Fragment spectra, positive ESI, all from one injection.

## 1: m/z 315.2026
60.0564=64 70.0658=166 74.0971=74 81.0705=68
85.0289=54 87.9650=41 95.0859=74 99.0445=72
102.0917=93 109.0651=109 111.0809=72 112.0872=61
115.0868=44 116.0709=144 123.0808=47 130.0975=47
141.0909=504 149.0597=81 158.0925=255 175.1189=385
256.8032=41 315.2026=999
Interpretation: Fragment formulas: 175.1189 C6H15N4O2+, 158.0925 C6H12N3O2+, 141.0909 C8H13O2+. Likely formula C14H26N4O4 ([M+H]+, ion C14H27N4O4+). Class: Carboxylic acids and derivatives. RT 2.3 min.
Ranked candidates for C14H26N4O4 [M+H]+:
CCCCC(=O)CCC(=O)NC(CCCNC(=N)N)C(=O)O (in silico): 13%
CCCCCC(=O)CC(=O)NC(CCCNC(=N)N)C(=O)O (in silico): 4%
CCCC(=O)CCCC(=O)NC(CCCNC(=N)N)C(=O)O (in silico): 3%
something else: 80%

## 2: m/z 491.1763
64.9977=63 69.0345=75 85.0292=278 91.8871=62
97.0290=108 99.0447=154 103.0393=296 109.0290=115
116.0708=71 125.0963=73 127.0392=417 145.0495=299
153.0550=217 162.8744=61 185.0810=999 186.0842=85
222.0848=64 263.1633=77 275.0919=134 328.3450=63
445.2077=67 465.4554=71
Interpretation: Assigned ions: 185.0810 C9H13O4+, 127.0392 C6H7O3+. Likely formula C21H30O13 ([M+H]+, ion C21H31O13+). Class: Saccharolipids. RT 2.7 min.
Ranked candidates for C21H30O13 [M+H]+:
COc1cc(OC2OC(COC(=O)CC(C)(O)CC(=O)O)C(O)C(O)C2O)cc(OC)c1OC (in silico): 21%
something else: 79%

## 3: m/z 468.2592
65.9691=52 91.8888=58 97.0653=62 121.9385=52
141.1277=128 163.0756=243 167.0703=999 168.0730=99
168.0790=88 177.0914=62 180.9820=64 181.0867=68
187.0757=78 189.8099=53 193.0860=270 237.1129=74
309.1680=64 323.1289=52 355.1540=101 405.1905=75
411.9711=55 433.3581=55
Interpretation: Fragment formulas: 355.1540 C21H23O5+, 193.0860 C11H13O3+, 187.0757 C12H11O2+, 167.0703 C9H11O3+, 163.0756 C10H11O2+, 141.1277 C9H17O+. Likely formula C24H34O8 ([M+NH4]+, ion C24H38NO8+). RT 3.0 min.
Ranked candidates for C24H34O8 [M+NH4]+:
COCC(Cc1cc(OC)c(O)c(OC)c1)C(COC)Cc1cc(OC)c(O)c(OC)c1 (in silico): 16%
something else: 84%

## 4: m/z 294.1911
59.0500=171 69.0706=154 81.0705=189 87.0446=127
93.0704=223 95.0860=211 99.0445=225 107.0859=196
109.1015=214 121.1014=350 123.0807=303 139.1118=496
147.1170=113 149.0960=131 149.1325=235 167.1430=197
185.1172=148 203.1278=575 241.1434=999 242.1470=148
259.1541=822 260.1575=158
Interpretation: Peaks explained: 259.1541 C13H23O5+, 241.1434 C13H21O4+, 203.1278 C10H19O4+, 139.1118 C9H15O+, 123.0807 C8H11O+, 121.1014 C9H13+. Likely formula C13H24O6 ([M+NH4]+, ion C13H28NO6+). RT 3.2 min.

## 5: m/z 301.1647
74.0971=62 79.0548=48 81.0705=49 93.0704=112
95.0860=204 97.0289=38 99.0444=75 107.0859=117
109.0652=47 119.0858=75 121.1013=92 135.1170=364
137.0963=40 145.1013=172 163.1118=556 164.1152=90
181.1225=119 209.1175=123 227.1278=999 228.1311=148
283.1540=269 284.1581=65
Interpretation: Assigned ions: 227.1278 C12H19O4+, 163.1118 C11H15O+, 135.1170 C10H15+. Likely formula C15H24O6 ([M+H]+, ion C15H25O6+). RT 3.3 min.

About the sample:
Source: Homo sapiens
Mass spectrometer: Q Exactive
Study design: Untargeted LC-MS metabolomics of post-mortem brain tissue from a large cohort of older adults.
Sample: material: brain tissue
Dataset: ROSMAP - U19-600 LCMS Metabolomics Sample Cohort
